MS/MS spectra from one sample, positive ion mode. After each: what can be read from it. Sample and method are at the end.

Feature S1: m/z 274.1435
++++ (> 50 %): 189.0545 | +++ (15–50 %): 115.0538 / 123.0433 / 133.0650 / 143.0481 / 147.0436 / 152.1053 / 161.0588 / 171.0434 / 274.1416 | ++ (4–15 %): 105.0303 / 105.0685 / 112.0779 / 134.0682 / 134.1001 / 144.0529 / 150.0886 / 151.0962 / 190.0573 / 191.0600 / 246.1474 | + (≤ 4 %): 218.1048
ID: Ion formula C16H20NO3+; adduct and structure open. (p = 1.00). RT 337 s.
Peak assignments: m/z 274.1416 precursor | m/z 246.1474 C15H20NO2+ (loss of CO) | m/z 189.0545 C11H9O3+ (loss of C5H11N) | m/z 171.0434 C11H7O2+ | m/z 161.0588 C10H9O2+ | m/z 147.0436 C9H7O2+ | m/z 143.0481 C10H7O+ | m/z 133.0650 C9H9O+ | m/z 123.0433 C7H7O2+ | m/z 115.0538 C9H7+ | m/z 105.0685 C8H9+

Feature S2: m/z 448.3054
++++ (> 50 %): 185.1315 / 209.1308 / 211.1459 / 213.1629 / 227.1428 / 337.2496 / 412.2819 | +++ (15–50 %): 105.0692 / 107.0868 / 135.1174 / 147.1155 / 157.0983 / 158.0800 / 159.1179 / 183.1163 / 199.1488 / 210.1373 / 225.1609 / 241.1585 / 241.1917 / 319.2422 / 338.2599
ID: Ion formula C26H42NO5+; adduct and structure open. Likely class: Steroids and steroid derivatives. (p = 1.00). RT 349 s.
Peak assignments: m/z 412.2819 C26H38NO3+ (loss of 2 H2O) | m/z 338.2599 C24H34O+• | m/z 337.2496 C24H33O+ | m/z 319.2422 C24H31+ | m/z 241.1585 C17H21O+ | m/z 227.1428 C16H19O+ | m/z 213.1629 C16H21+ | m/z 209.1308 C16H17+ | m/z 199.1488 C15H19+ | m/z 185.1315 C14H17+ | m/z 183.1163 C14H15+ | m/z 158.0800 C7H12NO3+ | m/z 147.1155 C11H15+ | m/z 135.1174 C10H15+ | m/z 105.0692 C8H9+

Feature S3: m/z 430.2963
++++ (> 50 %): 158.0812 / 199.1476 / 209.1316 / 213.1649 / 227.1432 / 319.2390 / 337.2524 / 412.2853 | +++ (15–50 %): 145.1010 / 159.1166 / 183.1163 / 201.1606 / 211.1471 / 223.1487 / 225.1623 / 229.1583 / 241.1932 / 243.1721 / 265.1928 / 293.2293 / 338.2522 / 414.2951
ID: Ion formula C26H40NO4+; adduct and structure open. Likely class: Steroids and steroid derivatives. Possibly formed in the source. (p = 1.00). RT 384 s.
Peak assignments: m/z 412.2853 C26H38NO3+ (loss of H2O) | m/z 337.2524 C24H33O+ (loss of C2H7NO3) | m/z 319.2390 C24H31+ | m/z 265.1928 C20H25+ | m/z 243.1721 C17H23O+ | m/z 241.1932 C18H25+ | m/z 229.1583 C16H21O+ | m/z 227.1432 C16H19O+ | m/z 225.1623 C17H21+ | m/z 223.1487 C17H19+ | m/z 211.1471 C16H19+ | m/z 209.1316 C16H17+ | m/z 199.1476 C15H19+ | m/z 183.1163 C14H15+ | m/z 159.1166 C12H15+ | m/z 158.0812 C7H12NO3+ | m/z 145.1010 C11H13+

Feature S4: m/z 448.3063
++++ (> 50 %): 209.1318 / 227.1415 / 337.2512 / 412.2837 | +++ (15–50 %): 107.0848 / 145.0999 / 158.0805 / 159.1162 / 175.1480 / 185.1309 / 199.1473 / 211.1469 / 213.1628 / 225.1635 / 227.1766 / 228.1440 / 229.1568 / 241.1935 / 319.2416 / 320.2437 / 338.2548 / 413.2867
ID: Ion formula C26H42NO5+; adduct and structure open. Likely class: Steroids and steroid derivatives. (p = 1.00). RT 384 s.
Peak assignments: m/z 412.2837 C26H38NO3+ (loss of 2 H2O) | m/z 337.2512 C24H33O+ | m/z 319.2416 C24H31+ | m/z 241.1935 C18H25+ | m/z 229.1568 C16H21O+ | m/z 227.1415 C16H19O+ | m/z 225.1635 C17H21+ | m/z 213.1628 C16H21+ | m/z 211.1469 C16H19+ | m/z 209.1318 C16H17+ | m/z 199.1473 C15H19+ | m/z 185.1309 C14H17+ | m/z 175.1480 C13H19+ | m/z 159.1162 C12H15+ | m/z 158.0805 C7H12NO3+ | m/z 145.0999 C11H13+ | m/z 107.0848 C8H11+

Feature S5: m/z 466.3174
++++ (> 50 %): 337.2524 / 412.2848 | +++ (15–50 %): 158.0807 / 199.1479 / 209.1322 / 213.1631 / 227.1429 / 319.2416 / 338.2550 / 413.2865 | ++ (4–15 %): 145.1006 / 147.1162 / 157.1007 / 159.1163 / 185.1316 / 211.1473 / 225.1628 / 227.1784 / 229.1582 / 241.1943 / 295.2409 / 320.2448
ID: C26H43NO6, seen as [M+H]+. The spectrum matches glycocholic acid, CC(CCC(=O)NCC(=O)O)C1CCC2C3C(O)CC4CC(O)CCC4(C)C3CC(O)C12C (MSI level 2). Class: Lipids and lipid-like molecules > Steroids and steroid derivatives. RT 387 s.
Peak assignments: m/z 412.2848 C26H38NO3+ (loss of 3 H2O) | m/z 337.2524 C24H33O+ | m/z 319.2416 C24H31+ | m/z 241.1943 C18H25+ | m/z 229.1582 C16H21O+ | m/z 227.1784 C17H23+ | m/z 227.1429 C16H19O+ | m/z 225.1628 C17H21+ | m/z 213.1631 C16H21+ | m/z 211.1473 C16H19+ | m/z 209.1322 C16H17+ | m/z 199.1479 C15H19+ | m/z 185.1316 C14H17+ | m/z 159.1163 C12H15+ | m/z 158.0807 C7H12NO3+ (*C(C)CCC(=O)NCC(=O)O) | m/z 157.1007 C12H13+ | m/z 147.1162 C11H15+ | m/z 145.1006 C11H13+

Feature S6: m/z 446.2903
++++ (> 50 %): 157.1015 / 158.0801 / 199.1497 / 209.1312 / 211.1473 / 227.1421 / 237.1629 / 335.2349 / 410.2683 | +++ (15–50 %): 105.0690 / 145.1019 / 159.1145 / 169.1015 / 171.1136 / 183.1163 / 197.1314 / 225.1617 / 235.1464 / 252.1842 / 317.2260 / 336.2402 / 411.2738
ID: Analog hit: glycocholic acid | CC(CCC(=O)NCC(=O)O)C1CCC2C3C(O)CC4CC(O)CCC4(C)C3CC(O)C12C | [M+H-H2O]+ | delta -2.0157 | -H2. (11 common, 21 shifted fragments) Ion formula C26H40NO5+. The scaffold is a hypothesis. RT 378 s.
Peak assignments: m/z 410.2683 C26H36NO3+ (loss of 2 H2O) | m/z 335.2349 C24H31O+ | m/z 317.2260 C24H29+ | m/z 237.1629 C18H21+ | m/z 235.1464 C18H19+ | m/z 227.1421 C16H19O+ | m/z 225.1617 C17H21+ | m/z 211.1473 C16H19+ | m/z 209.1312 C16H17+ | m/z 197.1314 C15H17+ | m/z 183.1163 C14H15+ | m/z 169.1015 C13H13+ | m/z 158.0801 C7H12NO3+ | m/z 157.1015 C12H13+ | m/z 145.1019 C11H13+ | m/z 105.0690 C8H9+

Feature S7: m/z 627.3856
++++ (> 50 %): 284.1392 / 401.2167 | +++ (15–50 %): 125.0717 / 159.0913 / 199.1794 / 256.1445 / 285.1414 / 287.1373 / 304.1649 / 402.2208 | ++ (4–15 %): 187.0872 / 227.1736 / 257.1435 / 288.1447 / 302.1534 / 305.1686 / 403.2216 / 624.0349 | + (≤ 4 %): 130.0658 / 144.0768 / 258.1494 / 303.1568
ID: Ion C33H51N6O6+, likely [M+H]+ of C33H50N6O6; structure open. Likely class: Polypeptides. (p = 0.98). RT 320 s.
Possible structures for C33H50N6O6 [M+H]+ (probability): CCC(C)C(N)C(=O)NC(C(=O)N1CCCC1C(=O)NC(Cc1c[nH]c2ccccc12)C(=O)NC(C(=O)O)C(C)C)C(C)CC (in silico) (0.10) | CCC(C)C(N)C(=O)NC(CC(C)C)C(=O)N1CCCC1C(=O)NC(Cc1c[nH]c2ccccc12)C(=O)NC(C(=O)O)C(C)C (in silico) (0.04) | something else (0.86)
Peak assignments: m/z 401.2167 C21H29N4O4+ | m/z 304.1649 C16H22N3O3+ | m/z 302.1534 C21H20NO+ | m/z 287.1373 C16H19N2O3+ | m/z 284.1392 C16H18N3O2+ | m/z 257.1435 C7H21N4O6+ | m/z 256.1445 C15H18N3O+ | m/z 199.1794 C11H23N2O+ | m/z 187.0872 C11H11N2O+ | m/z 159.0913 C10H11N2+ | m/z 125.0717 C6H9N2O+

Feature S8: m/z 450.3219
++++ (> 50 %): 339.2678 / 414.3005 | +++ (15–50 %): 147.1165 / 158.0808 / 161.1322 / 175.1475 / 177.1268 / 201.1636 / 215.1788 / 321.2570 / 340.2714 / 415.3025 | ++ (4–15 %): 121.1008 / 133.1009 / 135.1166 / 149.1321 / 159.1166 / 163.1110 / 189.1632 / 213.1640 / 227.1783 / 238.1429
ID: Ion formula C26H44NO5+; adduct and structure open. Likely class: Steroids and steroid derivatives. Possibly formed in the source. (p = 1.00). RT 435 s.
Peak assignments: m/z 414.3005 C26H40NO3+ (loss of 2 H2O) | m/z 339.2678 C24H35O+ | m/z 321.2570 C24H33+ | m/z 238.1429 C13H20NO3+ | m/z 227.1783 C17H23+ | m/z 215.1788 C16H23+ | m/z 213.1640 C16H21+ | m/z 201.1636 C15H21+ | m/z 189.1632 C14H21+ | m/z 177.1268 C12H17O+ | m/z 175.1475 C13H19+ | m/z 163.1110 C11H15O+ | m/z 161.1322 C12H17+ | m/z 159.1166 C12H15+ | m/z 158.0808 C7H12NO3+ | m/z 149.1321 C11H17+ | m/z 147.1165 C11H15+ | m/z 135.1166 C10H15+ | m/z 133.1009 C10H13+ | m/z 121.1008 C9H13+

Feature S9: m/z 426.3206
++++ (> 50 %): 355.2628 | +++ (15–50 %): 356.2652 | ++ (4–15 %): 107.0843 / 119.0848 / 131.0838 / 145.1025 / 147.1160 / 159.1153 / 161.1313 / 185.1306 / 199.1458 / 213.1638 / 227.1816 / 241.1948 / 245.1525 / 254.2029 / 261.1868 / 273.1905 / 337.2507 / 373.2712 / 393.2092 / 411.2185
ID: [M+NH4]+ of C24H40O5: cholic acid, CC(CCC(=O)O)C1CCC2C3C(O)CC4CC(O)CCC4(C)C3CC(O)C12C, or an isomer much like it. Likely class: Steroids and steroid derivatives. (p = 0.99). RT 432 s.
Possible structures for C24H40O5 [M+NH4]+ (probability): cholic acid, CC(CCC(=O)O)C1CCC2C3C(O)CC4CC(O)CCC4(C)C3CC(O)C12C (0.42) | CC(CCC(=O)O)C1C(O)CC2C3C(O)CC4CCCCC4(C)C3CC(O)C21C (0.06) | CC(CCC(=O)O)C1CC(O)C2C3CCC4CC(O)CCC4(C)C3C(O)CC12C (0.06) | avicholic acid, CC(CCC(=O)O)C1C(O)CC2C3C(O)CC4CC(O)CCC4(C)C3CCC21C (0.05) | CC(CCC(=O)O)C1CCC2C3C(O)CC4CC(O)CCC4(C)C3C(O)CC12C (0.03) | something else (0.38)
Peak assignments: m/z 373.2712 C24H37O3+ (loss of 2 H2O + NH3) | m/z 355.2628 C24H35O2+ (loss of H9NO3) | m/z 337.2507 C24H33O+ (loss of H11NO4) | m/z 213.1638 C16H21+ | m/z 161.1313 C12H17+ | m/z 159.1153 C12H15+ | m/z 147.1160 C11H15+ | m/z 119.0848 C9H11+ | m/z 107.0843 C8H11+

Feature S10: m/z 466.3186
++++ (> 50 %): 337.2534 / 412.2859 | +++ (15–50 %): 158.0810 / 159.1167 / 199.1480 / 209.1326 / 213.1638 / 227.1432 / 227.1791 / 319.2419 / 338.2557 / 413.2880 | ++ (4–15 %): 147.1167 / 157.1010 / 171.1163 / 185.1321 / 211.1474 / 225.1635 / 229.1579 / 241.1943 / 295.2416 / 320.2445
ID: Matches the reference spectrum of glycocholic acid. Formula C26H43NO6, ion [M+H]+, structure CC(CCC(=O)NCC(=O)O)C1CCC2C3C(O)CC4CC(O)CCC4(C)C3CC(O)C12C. Belongs to Steroids and steroid derivatives. RT 384 s.
Peak assignments: m/z 412.2859 C26H38NO3+ (loss of 3 H2O) | m/z 337.2534 C24H33O+ | m/z 319.2419 C24H31+ | m/z 241.1943 C18H25+ | m/z 229.1579 C16H21O+ | m/z 227.1791 C17H23+ | m/z 227.1432 C16H19O+ | m/z 225.1635 C17H21+ | m/z 213.1638 C16H21+ | m/z 211.1474 C16H19+ | m/z 209.1326 C16H17+ | m/z 199.1480 C15H19+ | m/z 185.1321 C14H17+ | m/z 171.1163 C13H15+ | m/z 159.1167 C12H15+ | m/z 158.0810 C7H12NO3+ (*C(C)CCC(=O)NCC(=O)O) | m/z 157.1010 C12H13+ | m/z 147.1167 C11H15+

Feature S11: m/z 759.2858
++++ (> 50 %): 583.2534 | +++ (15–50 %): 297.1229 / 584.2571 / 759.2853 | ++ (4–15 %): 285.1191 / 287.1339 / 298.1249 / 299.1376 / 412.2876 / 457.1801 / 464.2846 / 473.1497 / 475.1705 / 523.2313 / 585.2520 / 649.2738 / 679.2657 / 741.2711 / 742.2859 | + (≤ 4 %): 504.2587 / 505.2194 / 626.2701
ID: Ion C39H43N4O12+, likely [M+H]+ of C39H42N4O12; structure open. Likely class: Tetrapyrroles and derivatives. (p = 0.90). RT 395 s.
Peak assignments: m/z 759.2853 precursor | m/z 741.2711 C39H41N4O11+ (loss of H2O) | m/z 583.2534 C33H35N4O6+ | m/z 299.1376 C17H19N2O3+ | m/z 297.1229 C17H17N2O3+

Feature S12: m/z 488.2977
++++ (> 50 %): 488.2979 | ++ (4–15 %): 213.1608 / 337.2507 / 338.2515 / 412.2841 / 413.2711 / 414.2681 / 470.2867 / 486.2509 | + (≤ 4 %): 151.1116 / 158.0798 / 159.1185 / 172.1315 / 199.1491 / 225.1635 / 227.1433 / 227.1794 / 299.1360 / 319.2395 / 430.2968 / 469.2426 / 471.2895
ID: Ion formula C26H43NNaO6+; adduct and structure open. Likely class: Steroids and steroid derivatives. (p = 1.00). RT 387 s.
Peak assignments: m/z 488.2979 precursor | m/z 470.2867 C26H41NNaO5+ (loss of H2O) | m/z 430.2968 C26H40NO4+ (loss of H3NaO2) | m/z 338.2515 C16H36NO6+ | m/z 299.1360 C14H21NO6+• | m/z 227.1794 C17H23+ | m/z 227.1433 C16H19O+ | m/z 225.1635 C17H21+ | m/z 158.0798 C7H12NO3+ | m/z 151.1116 C10H15O+

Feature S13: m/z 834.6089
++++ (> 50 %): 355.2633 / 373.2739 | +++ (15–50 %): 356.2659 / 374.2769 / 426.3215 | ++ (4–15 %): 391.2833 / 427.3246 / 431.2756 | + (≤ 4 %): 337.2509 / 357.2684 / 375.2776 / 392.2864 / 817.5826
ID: Ion formula C48H84NO10+; adduct and structure open. Likely class: Steroids and steroid derivatives. (p = 0.97). RT 428 s.
Peak assignments: m/z 431.2756 C26H39O5+ | m/z 426.3215 C24H44NO5+ | m/z 391.2833 C24H39O4+ | m/z 373.2739 C24H37O3+ | m/z 355.2633 C24H35O2+

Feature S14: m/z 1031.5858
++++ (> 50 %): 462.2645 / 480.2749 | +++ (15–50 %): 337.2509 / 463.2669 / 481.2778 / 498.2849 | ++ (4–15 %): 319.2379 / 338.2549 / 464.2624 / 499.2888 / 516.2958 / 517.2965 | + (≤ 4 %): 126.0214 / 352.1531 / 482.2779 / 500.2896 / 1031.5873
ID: Ion formula C52H91N2O14S2+; adduct and structure open. Likely class: Steroids and steroid derivatives. (p = 1.00). RT 355 s.
Peak assignments: m/z 1031.5873 precursor | m/z 319.2379 C19H31N2O2+

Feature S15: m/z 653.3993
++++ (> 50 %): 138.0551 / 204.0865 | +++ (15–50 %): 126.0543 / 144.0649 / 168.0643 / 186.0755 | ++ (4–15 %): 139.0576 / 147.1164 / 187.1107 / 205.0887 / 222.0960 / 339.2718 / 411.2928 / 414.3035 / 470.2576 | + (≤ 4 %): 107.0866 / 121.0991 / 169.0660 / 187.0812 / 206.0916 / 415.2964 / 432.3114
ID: Ion C34H57N2O10+, likely [M+H]+ of C34H56N2O10; structure open. Likely class: Steroids and steroid derivatives. (p = 0.96). RT 335 s.
Possible structures for C34H56N2O10 [M+H]+ (probability): CC(=O)NC1C(OC2CC3CC(O)CCC3(C)C3CCC4(C)C(C(C)CCC(=O)NCC(=O)O)CCC4C23)OC(CO)C(O)C1O (0.30) | CC(=O)NC1C(OC2CCC3(C)C(C2)CC(O)C2C3CCC3(C)C(C(C)CCC(=O)NCC(=O)O)CCC23)OC(CO)C(O)C1O (0.20) | something else (0.50)
Peak assignments: m/z 411.2928 C20H43O8+ | m/z 222.0960 C8H16NO6+ | m/z 204.0865 C8H14NO5+ | m/z 187.1107 C13H15O+ | m/z 186.0755 C8H12NO4+ | m/z 168.0643 C8H10NO3+ | m/z 147.1164 C11H15+ | m/z 144.0649 C6H10NO3+ | m/z 138.0551 C7H8NO2+ | m/z 126.0543 C6H8NO2+

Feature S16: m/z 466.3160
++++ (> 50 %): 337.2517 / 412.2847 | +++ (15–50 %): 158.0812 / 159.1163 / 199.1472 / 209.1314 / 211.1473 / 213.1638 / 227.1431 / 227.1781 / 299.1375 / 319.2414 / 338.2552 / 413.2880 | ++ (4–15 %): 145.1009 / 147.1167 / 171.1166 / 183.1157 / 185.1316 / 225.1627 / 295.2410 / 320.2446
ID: C26H43NO6, seen as [M+H]+. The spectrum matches glycocholic acid, CC(CCC(=O)NCC(=O)O)C1CCC2C3C(O)CC4CC(O)CCC4(C)C3CC(O)C12C (MSI level 2). Isomers are not excluded. Class: Lipids and lipid-like molecules > Steroids and steroid derivatives. RT 395 s.
Peak assignments: m/z 412.2847 C26H38NO3+ (loss of 3 H2O) | m/z 337.2517 C24H33O+ | m/z 319.2414 C24H31+ | m/z 227.1781 C17H23+ | m/z 227.1431 C16H19O+ | m/z 225.1627 C17H21+ | m/z 213.1638 C16H21+ | m/z 211.1473 C16H19+ | m/z 209.1314 C16H17+ | m/z 199.1472 C15H19+ | m/z 185.1316 C14H17+ | m/z 183.1157 C14H15+ | m/z 171.1166 C13H15+ | m/z 159.1163 C12H15+ | m/z 158.0812 C7H12NO3+ (*C(C)CCC(=O)NCC(=O)O) | m/z 147.1167 C11H15+ | m/z 145.1009 C11H13+

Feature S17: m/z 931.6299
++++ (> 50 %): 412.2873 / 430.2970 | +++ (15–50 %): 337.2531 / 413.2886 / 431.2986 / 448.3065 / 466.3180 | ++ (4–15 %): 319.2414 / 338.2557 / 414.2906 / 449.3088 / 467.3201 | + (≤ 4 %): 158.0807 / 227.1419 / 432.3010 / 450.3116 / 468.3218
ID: Ion formula C52H87N2O12+; adduct and structure open. Likely class: Steroids and steroid derivatives. (p = 1.00). RT 384 s.
Peak assignments: m/z 448.3065 C26H42NO5+ | m/z 412.2873 C19H42NO8+ | m/z 337.2531 C24H33O+ | m/z 319.2414 C24H31+

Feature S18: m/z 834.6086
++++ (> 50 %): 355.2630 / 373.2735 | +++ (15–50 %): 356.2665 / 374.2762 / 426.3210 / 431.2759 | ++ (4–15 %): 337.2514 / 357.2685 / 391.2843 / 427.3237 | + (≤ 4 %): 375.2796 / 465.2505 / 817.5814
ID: Ion formula C48H84NO10+; adduct and structure open. Likely class: Steroids and steroid derivatives. (p = 0.97). RT 427 s.
Peak assignments: m/z 431.2759 C26H39O5+ | m/z 426.3210 C24H44NO5+ | m/z 391.2843 C24H39O4+ | m/z 373.2735 C24H37O3+ | m/z 355.2630 C24H35O2+ | m/z 337.2514 C24H33O+

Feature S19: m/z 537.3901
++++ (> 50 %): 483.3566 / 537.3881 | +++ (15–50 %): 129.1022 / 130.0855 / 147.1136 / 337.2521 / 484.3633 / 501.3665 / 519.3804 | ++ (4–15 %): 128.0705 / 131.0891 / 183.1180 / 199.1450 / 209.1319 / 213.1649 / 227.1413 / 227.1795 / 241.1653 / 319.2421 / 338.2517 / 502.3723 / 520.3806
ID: Ion C30H53N2O6+, likely [M+H]+ of C30H52N2O6; structure open. Likely class: Steroids and steroid derivatives. (p = 0.96). RT 341 s.
Possible structures for C30H52N2O6 [M+H]+ (probability): Lys-CA, CC(CCC(=O)NC(CCCCN)C(=O)O)C1CCC2C3C(O)CC4CC(O)CCC4(C)C3CC(O)C12C (0.30) | CC(CCC(=O)NC(CCCCN)C(=O)O)C1CCC2C3CC(O)C4CC(O)CCC4(C)C3CC(O)C12C (in silico) (0.05) | something else (0.65)
Peak assignments: m/z 537.3881 precursor | m/z 519.3804 C30H51N2O5+ (loss of H2O) | m/z 501.3665 C30H49N2O4+ (loss of 2 H2O) | m/z 484.3633 C27H50NO6+ (loss of C3H3N) | m/z 483.3566 C30H47N2O3+ (loss of 3 H2O) | m/z 338.2517 C16H36NO6+ | m/z 227.1795 C17H23+ | m/z 227.1413 C16H19O+ | m/z 209.1319 C16H17+ | m/z 199.1450 C10H19N2O2+ | m/z 147.1136 C6H15N2O2+ | m/z 130.0855 C6H12NO2+ | m/z 129.1022 C6H13N2O+ | m/z 128.0705 C6H10NO2+

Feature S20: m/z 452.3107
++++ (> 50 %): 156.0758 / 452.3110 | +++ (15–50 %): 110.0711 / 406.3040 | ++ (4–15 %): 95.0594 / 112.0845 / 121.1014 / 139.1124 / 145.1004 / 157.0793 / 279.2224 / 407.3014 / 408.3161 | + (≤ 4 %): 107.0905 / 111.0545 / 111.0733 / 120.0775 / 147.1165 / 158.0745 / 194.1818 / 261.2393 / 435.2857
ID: Ion C24H42N3O5+, likely [M+H]+ of C24H41N3O5; structure open. Likely class: Carboxylic acids and derivatives. (p = 0.90). RT 347 s.
Possible structures for C24H41N3O5 [M+H]+ (probability): O=C(O)CCCCCCCCCCCCCCCCC(=O)NC(Cc1cnc[nH]1)C(=O)O (in silico) (0.12) | O=C(CCCCCCCC1OC1CCCCCCCCO)NC(Cc1cnc[nH]1)C(=O)O (in silico) (0.04) | something else (0.84)
Peak assignments: m/z 452.3110 precursor | m/z 435.2857 C24H39N2O5+ (loss of NH3) | m/z 406.3040 C23H40N3O3+ (loss of CH2O2) | m/z 156.0758 C6H10N3O2+ | m/z 147.1165 C11H15+ | m/z 145.1004 C11H13+ | m/z 139.1124 C9H15O+ | m/z 121.1014 C9H13+ | m/z 111.0545 C5H7N2O+ | m/z 110.0711 C5H8N3+ | m/z 95.0594 C5H7N2+

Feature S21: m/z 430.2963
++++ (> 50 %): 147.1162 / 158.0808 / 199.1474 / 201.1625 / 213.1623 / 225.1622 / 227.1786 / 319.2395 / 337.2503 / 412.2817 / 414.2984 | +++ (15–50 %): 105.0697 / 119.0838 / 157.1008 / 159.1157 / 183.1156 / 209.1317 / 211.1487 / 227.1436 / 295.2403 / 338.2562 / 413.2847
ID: Ion formula C26H40NO4+; adduct and structure open. Likely class: Steroids and steroid derivatives. (p = 1.00). RT 385 s.
Peak assignments: m/z 412.2817 C26H38NO3+ (loss of H2O) | m/z 337.2503 C24H33O+ (loss of C2H7NO3) | m/z 319.2395 C24H31+ | m/z 295.2403 C22H31+ | m/z 227.1786 C17H23+ | m/z 227.1436 C16H19O+ | m/z 225.1622 C17H21+ | m/z 213.1623 C16H21+ | m/z 211.1487 C16H19+ | m/z 209.1317 C16H17+ | m/z 201.1625 C15H21+ | m/z 199.1474 C15H19+ | m/z 183.1156 C14H15+ | m/z 159.1157 C12H15+ | m/z 158.0808 C7H12NO3+ | m/z 157.1008 C12H13+ | m/z 147.1162 C11H15+ | m/z 105.0697 C8H9+

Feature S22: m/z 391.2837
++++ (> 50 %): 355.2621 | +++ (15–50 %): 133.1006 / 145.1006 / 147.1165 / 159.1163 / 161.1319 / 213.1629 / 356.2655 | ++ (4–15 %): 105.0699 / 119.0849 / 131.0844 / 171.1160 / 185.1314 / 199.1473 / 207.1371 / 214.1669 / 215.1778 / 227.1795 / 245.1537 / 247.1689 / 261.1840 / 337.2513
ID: Putatively cholic acid (C24H40O5, [M+H-H2O]+): OC1CC2C(C(O)CC3CC(O)CCC32C)C2CCC(C(C)CCC(=O)O)C12C. (Lipids and lipid-like molecules > Steroids and steroid derivatives). RT 427 s.
Peak assignments: m/z 355.2621 C24H35O2+ (loss of 2 H2O) | m/z 337.2513 C24H33O+ (loss of 3 H2O) | m/z 261.1840 C17H25O2+ | m/z 247.1689 C16H23O2+ | m/z 245.1537 C16H21O2+ | m/z 227.1795 C17H23+ | m/z 215.1778 C16H23+ | m/z 213.1629 C16H21+ | m/z 207.1371 C13H19O2+ | m/z 199.1473 C15H19+ | m/z 185.1314 C14H17+ | m/z 171.1160 C13H15+ | m/z 161.1319 C12H17+ | m/z 159.1163 C12H15+ | m/z 147.1165 C11H15+ | m/z 145.1006 C11H13+ | m/z 133.1006 C10H13+ | m/z 131.0844 C10H11+ | m/z 119.0849 C9H11+ | m/z 105.0699 C8H9+

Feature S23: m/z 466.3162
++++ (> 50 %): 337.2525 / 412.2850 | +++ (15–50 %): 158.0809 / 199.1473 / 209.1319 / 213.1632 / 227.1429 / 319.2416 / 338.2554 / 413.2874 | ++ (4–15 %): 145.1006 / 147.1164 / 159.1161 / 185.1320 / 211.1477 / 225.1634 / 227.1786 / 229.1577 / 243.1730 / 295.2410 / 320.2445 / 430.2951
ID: C26H43NO6, seen as [M+H]+. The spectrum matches glycocholic acid, CC(CCC(=O)NCC(=O)O)C1CCC2C3C(O)CC4CC(O)CCC4(C)C3CC(O)C12C (MSI level 2). Could also be glycohyocholic acid (CC(CCC(=O)NCC(=O)O)C1CCC2C3C(O)C(O)C4CC(O)CCC4(C)C3CCC12C). Belongs to Lipids and lipid-like molecules / Steroids and steroid derivatives. RT 382 s.
Peak assignments: m/z 412.2850 C26H38NO3+ (loss of 3 H2O) | m/z 337.2525 C24H33O+ | m/z 319.2416 C24H31+ | m/z 243.1730 C17H23O+ | m/z 229.1577 C16H21O+ | m/z 227.1786 C17H23+ | m/z 227.1429 C16H19O+ | m/z 225.1634 C17H21+ | m/z 213.1632 C16H21+ | m/z 211.1477 C16H19+ | m/z 209.1319 C16H17+ | m/z 199.1473 C15H19+ | m/z 185.1320 C14H17+ | m/z 159.1161 C12H15+ | m/z 158.0809 C7H12NO3+ | m/z 147.1164 C11H15+ | m/z 145.1006 C11H13+

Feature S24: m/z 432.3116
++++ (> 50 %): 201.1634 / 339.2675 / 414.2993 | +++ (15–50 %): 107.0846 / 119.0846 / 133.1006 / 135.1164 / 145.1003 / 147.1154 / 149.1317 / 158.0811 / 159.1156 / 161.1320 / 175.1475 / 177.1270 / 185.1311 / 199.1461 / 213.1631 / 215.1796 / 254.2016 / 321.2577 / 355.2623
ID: Ion formula C26H42NO4+; adduct and structure open. Likely class: Steroids and steroid derivatives. Possibly formed in the source. (p = 1.00). RT 434 s.
Peak assignments: m/z 414.2993 C26H40NO3+ (loss of H2O) | m/z 355.2623 C24H35O2+ (loss of C2H7NO2) | m/z 339.2675 C24H35O+ (loss of C2H7NO3) | m/z 321.2577 C24H33+ | m/z 254.2016 C19H26+• | m/z 215.1796 C16H23+ | m/z 213.1631 C16H21+ | m/z 201.1634 C15H21+ | m/z 185.1311 C14H17+ | m/z 177.1270 C12H17O+ | m/z 175.1475 C13H19+ | m/z 161.1320 C12H17+ | m/z 159.1156 C12H15+ | m/z 158.0811 C7H12NO3+ | m/z 149.1317 C11H17+ | m/z 147.1154 C11H15+ | m/z 145.1003 C11H13+ | m/z 135.1164 C10H15+ | m/z 133.1006 C10H13+ | m/z 119.0846 C9H11+ | m/z 107.0846 C8H11+

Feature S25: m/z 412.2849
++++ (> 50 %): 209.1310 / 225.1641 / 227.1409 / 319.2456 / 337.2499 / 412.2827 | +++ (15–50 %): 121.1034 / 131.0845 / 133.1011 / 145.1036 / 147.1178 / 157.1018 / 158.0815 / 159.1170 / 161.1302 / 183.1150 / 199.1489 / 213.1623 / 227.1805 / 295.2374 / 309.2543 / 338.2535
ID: Ion formula C26H38NO3+; adduct and structure open. Likely class: Steroids and steroid derivatives. Possibly formed in the source. (p = 0.99). RT 385 s.
Peak assignments: m/z 412.2827 precursor | m/z 337.2499 C24H33O+ (loss of C2H5NO2) | m/z 227.1409 C16H19O+ | m/z 225.1641 C17H21+ | m/z 213.1623 C16H21+ | m/z 209.1310 C16H17+ | m/z 199.1489 C15H19+ | m/z 183.1150 C14H15+ | m/z 159.1170 C12H15+ | m/z 158.0815 C7H12NO3+ | m/z 157.1018 C12H13+ | m/z 133.1011 C10H13+ | m/z 131.0845 C10H11+

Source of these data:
Listed for the study as a whole: Homo sapiens, Rattus norvegicus
Mass spectrometer: maXis
Preparation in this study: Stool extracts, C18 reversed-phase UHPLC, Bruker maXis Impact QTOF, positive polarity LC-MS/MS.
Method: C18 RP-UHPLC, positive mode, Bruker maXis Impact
Material: stool
Title: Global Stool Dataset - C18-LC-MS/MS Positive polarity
Keywords: Stool
